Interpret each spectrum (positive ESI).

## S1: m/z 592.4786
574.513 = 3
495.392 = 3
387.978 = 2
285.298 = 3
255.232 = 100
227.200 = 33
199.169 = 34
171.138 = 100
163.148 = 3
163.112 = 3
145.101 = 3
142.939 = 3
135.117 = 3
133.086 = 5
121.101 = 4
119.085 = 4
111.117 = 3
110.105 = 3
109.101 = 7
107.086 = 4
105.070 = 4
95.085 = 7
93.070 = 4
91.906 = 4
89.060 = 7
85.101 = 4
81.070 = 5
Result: Ion C32H66NO8+, likely [M+NH4]+ of C32H62O8; structure open. RT = 744 s.
Ranked candidates for C32H62O8 [M+NH4]+: CCCCCCCCCCCCCC(=O)OCCOCCOCCOCCOCCOC(=O)CCCCCCC (in silico) 20% | CCCCCCCCCCCC(=O)OCCOCCOCCOCCOCCOC(=O)CCCCCCCCC 4% | something else 76%
Annotated peaks: 255.232 C16H31O2+ | 227.200 C14H27O2+ | 199.169 C12H23O2+ | 171.138 C10H19O2+ | 109.101 C8H13+ | 105.070 C8H9+ | 95.085 C7H11+ | 93.070 C7H9+ | 85.101 C6H13+ | 81.070 C6H9+

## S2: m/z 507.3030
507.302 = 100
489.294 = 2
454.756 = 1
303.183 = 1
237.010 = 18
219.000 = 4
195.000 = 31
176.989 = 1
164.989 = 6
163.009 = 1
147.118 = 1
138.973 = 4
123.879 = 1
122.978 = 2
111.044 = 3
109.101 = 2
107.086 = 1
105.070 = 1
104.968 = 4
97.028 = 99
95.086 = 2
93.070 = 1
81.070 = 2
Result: Unassigned. RT = 745 s

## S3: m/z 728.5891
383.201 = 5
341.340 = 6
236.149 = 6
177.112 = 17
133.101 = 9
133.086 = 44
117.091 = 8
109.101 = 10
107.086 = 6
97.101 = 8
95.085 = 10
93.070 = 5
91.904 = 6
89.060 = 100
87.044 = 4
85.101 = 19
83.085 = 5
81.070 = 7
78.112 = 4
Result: Ion C38H82NO11+, likely [M+NH4]+ of C38H78O11; structure open. Class: Organooxygen compounds. RT = 754 s.
Ranked candidates for C38H78O11 [M+NH4]+: CCCCCCCCCCCCCCCCCCOCCOCCOCCOCCOCCOCCOCCOCCOCCOCCO 52% | something else 48%
Annotated peaks: 341.340 C22H45O2+ | 236.149 C10H22NO5+ | 117.091 C6H13O2+ | 109.101 C8H13+ | 107.086 C8H11+ | 97.101 C7H13+ | 95.085 C7H11+ | 93.070 C7H9+ | 87.044 C4H7O2+ | 85.101 C6H13+ | 83.085 C6H11+ | 81.070 C6H9+

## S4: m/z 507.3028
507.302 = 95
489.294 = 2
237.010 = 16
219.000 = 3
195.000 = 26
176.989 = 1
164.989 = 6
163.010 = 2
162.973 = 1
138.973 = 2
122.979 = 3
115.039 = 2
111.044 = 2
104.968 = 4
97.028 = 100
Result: Unknown. RT = 757 s

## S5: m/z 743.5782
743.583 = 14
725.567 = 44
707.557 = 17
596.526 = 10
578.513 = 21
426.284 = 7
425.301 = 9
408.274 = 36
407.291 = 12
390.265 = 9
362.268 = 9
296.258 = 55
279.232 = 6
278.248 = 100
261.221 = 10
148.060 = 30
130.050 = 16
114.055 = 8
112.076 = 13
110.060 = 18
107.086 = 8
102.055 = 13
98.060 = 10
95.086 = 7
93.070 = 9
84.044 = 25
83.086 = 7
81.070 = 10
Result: Tentative composition C41H79N2O9+. RT = 775 s.
Annotated peaks: 743.583 precursor | 725.567 C41H77N2O8+ (H2O lost) | 707.557 C41H75N2O7+ (2 H2O lost) | 596.526 C36H70NO5+ | 578.513 C36H68NO4+ | 426.284 C23H40NO6+ | 425.301 C23H41N2O5+ | 408.274 C23H38NO5+ | 407.291 C23H39N2O4+ | 390.265 C23H36NO4+ | 362.268 C22H36NO3+ | 296.258 C18H34NO2+ | 279.232 C18H31O2+ | 278.248 C18H32NO+ | 261.221 C18H29O+ | 148.060 C5H10NO4+ | 130.050 C5H8NO3+ | 114.055 C5H8NO2+ | 112.076 C6H10NO+ | 110.060 C6H8NO+ | 107.086 C8H11+ | 102.055 C4H8NO2+ | 98.060 C5H8NO+ | 95.086 C7H11+ | 93.070 C7H9+ | 84.044 C4H6NO+ | 83.086 C6H11+ | 81.070 C6H9+

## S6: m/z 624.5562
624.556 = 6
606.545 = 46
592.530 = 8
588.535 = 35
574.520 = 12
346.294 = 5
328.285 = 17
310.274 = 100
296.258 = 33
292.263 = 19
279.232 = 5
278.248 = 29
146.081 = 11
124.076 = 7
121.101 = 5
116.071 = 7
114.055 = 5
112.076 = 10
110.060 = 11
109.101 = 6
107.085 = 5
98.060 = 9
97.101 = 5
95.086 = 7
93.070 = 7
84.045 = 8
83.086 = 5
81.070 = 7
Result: Ion formula C38H74NO5+; adduct and structure open. RT = 779 s.
Annotated peaks: 624.556 precursor | 606.545 C38H72NO4+ (H2O lost) | 592.530 C37H70NO4+ (CH4O lost) | 588.535 C38H70NO3+ (2 H2O lost) | 574.520 C37H68NO3+ (CH6O2 lost) | 346.294 C19H40NO4+ | 328.285 C19H38NO3+ | 310.274 C19H36NO2+ | 296.258 C18H34NO2+ | 292.263 C19H34NO+ | 279.232 C18H31O2+ | 278.248 C18H32NO+ | 146.081 C6H12NO3+ | 124.076 C7H10NO+ | 116.071 C5H10NO2+ | 114.055 C5H8NO2+ | 112.076 C6H10NO+ | 110.060 C6H8NO+ | 109.101 C8H13+ | 107.085 C8H11+ | 98.060 C5H8NO+ | 97.101 C7H13+ | 95.086 C7H11+ | 93.070 C7H9+ | 84.045 C4H6NO+ | 83.086 C6H11+ | 81.070 C6H9+

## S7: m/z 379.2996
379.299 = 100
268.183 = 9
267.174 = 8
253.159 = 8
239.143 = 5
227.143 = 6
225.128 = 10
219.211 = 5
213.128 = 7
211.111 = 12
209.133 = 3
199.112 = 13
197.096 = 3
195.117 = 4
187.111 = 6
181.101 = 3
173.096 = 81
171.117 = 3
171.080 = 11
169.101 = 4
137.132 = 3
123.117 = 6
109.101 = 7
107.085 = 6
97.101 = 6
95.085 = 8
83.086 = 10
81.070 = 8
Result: Ion formula C27H39O+; adduct and structure open. Class: Steroids and steroid derivatives. RT = 779 s.
Annotated peaks: 379.299 precursor | 268.183 C19H24O+• | 267.174 C19H23O+ | 253.159 C18H21O+ | 239.143 C17H19O+ | 227.143 C16H19O+ | 225.128 C16H17O+ | 219.211 C16H27+ | 213.128 C15H17O+ | 211.111 C15H15O+ | 209.133 C16H17+ | 199.112 C14H15O+ | 195.117 C15H15+ | 187.111 C13H15O+ | 173.096 C12H13O+ | 171.080 C12H11O+ | 169.101 C13H13+ | 123.117 C9H15+ | 109.101 C8H13+ | 107.085 C8H11+ | 97.101 C7H13+ | 95.085 C7H11+ | 83.086 C6H11+ | 81.070 C6H9+

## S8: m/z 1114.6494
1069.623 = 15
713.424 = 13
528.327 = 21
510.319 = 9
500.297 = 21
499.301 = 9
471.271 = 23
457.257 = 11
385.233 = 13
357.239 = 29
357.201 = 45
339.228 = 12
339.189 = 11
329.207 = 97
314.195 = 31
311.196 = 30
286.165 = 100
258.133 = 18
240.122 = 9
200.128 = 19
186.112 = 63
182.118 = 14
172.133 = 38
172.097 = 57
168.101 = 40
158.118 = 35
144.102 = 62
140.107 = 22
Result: Ion C53H92N7O18+, likely [M+NH4]+ of C53H88N6O18; structure open. RT = 780 s.
Annotated peaks: 357.201 C17H29N2O6+ | 339.228 C18H31N2O4+ | 329.207 C16H29N2O5+ | 314.195 C16H28NO5+ | 311.196 C16H27N2O4+ | 286.165 C14H24NO5+ | 258.133 C12H20NO5+ | 240.122 C12H18NO4+ | 200.128 C10H18NO3+ | 186.112 C9H16NO3+ | 182.118 C10H16NO2+ | 172.133 C9H18NO2+ | 172.097 C8H14NO3+ | 168.101 C9H14NO2+ | 158.118 C8H16NO2+ | 144.102 C7H14NO2+ | 140.107 C8H14NO+

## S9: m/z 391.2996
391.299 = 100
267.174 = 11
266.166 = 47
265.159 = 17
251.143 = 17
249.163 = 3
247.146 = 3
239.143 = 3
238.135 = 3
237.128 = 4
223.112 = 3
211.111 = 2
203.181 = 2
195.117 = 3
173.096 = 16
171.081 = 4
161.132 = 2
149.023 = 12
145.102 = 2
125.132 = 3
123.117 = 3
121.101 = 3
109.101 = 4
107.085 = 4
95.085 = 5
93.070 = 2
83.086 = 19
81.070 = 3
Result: Precursor ion composition C28H39O+; no structure assigned. RT = 780 s.
Annotated peaks: 391.299 precursor | 267.174 C19H23O+ | 266.166 C19H22O+• | 265.159 C19H21O+ | 251.143 C18H19O+ | 249.163 C19H21+ | 239.143 C17H19O+ | 237.128 C17H17O+ | 223.112 C16H15O+ | 211.111 C15H15O+ | 195.117 C15H15+ | 173.096 C12H13O+ | 171.081 C12H11O+ | 161.132 C12H17+ | 125.132 C9H17+ | 123.117 C9H15+ | 109.101 C8H13+ | 107.085 C8H11+ | 95.085 C7H11+ | 93.070 C7H9+ | 83.086 C6H11+ | 81.070 C6H9+

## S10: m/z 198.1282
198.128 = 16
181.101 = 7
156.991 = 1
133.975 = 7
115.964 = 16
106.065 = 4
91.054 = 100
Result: Ion formula C14H16N+; adduct and structure open. RT = 786 s.
Annotated peaks: 198.128 precursor | 181.101 C14H13+ (NH3 lost) | 91.054 C7H7+

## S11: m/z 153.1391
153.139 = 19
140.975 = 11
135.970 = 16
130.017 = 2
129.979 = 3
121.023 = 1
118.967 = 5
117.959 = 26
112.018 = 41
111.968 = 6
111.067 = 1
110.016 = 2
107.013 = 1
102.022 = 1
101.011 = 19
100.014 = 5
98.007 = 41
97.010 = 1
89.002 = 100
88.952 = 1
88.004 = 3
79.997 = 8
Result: No confident match or formula. RT = 787 s

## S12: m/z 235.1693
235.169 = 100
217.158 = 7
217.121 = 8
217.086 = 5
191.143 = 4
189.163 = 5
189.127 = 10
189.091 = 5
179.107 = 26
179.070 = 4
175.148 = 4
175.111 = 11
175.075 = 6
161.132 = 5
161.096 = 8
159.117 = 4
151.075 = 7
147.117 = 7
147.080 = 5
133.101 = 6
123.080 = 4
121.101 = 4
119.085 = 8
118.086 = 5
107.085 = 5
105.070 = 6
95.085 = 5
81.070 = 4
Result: Ion formula C15H23O2+; adduct and structure open. RT = 848 s.
Annotated peaks: 235.169 precursor | 217.158 C15H21O+ (H2O lost) | 191.143 C13H19O+ (C2H4O lost) | 189.163 C14H21+ (CH2O2 lost) | 189.127 C13H17O+ (C2H6O lost) | 179.107 C11H15O2+ (C4H8 lost) | 175.148 C13H19+ (C2H4O2 lost) | 175.111 C12H15O+ (C3H8O lost) | 161.132 C12H17+ (C3H6O2 lost) | 161.096 C11H13O+ (C4H10O lost) | 159.117 C12H15+ (C3H8O2 lost) | 151.075 C9H11O2+ (C6H12 lost) | 147.117 C11H15+ (C4H8O2 lost) | 147.080 C10H11O+ (C5H12O lost) | 119.085 C9H11+ | 107.085 C8H11+ | 105.070 C8H9+ | 95.085 C7H11+ | 81.070 C6H9+

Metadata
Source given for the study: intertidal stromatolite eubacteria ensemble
Mass spectrometer: Q Exactive
Sample metadata: setting: stromatolite barrage pool; material: pool water (dissolved organic matter); site: S7; method: C18 reverse phase, positive ESI, Q Exactive
Data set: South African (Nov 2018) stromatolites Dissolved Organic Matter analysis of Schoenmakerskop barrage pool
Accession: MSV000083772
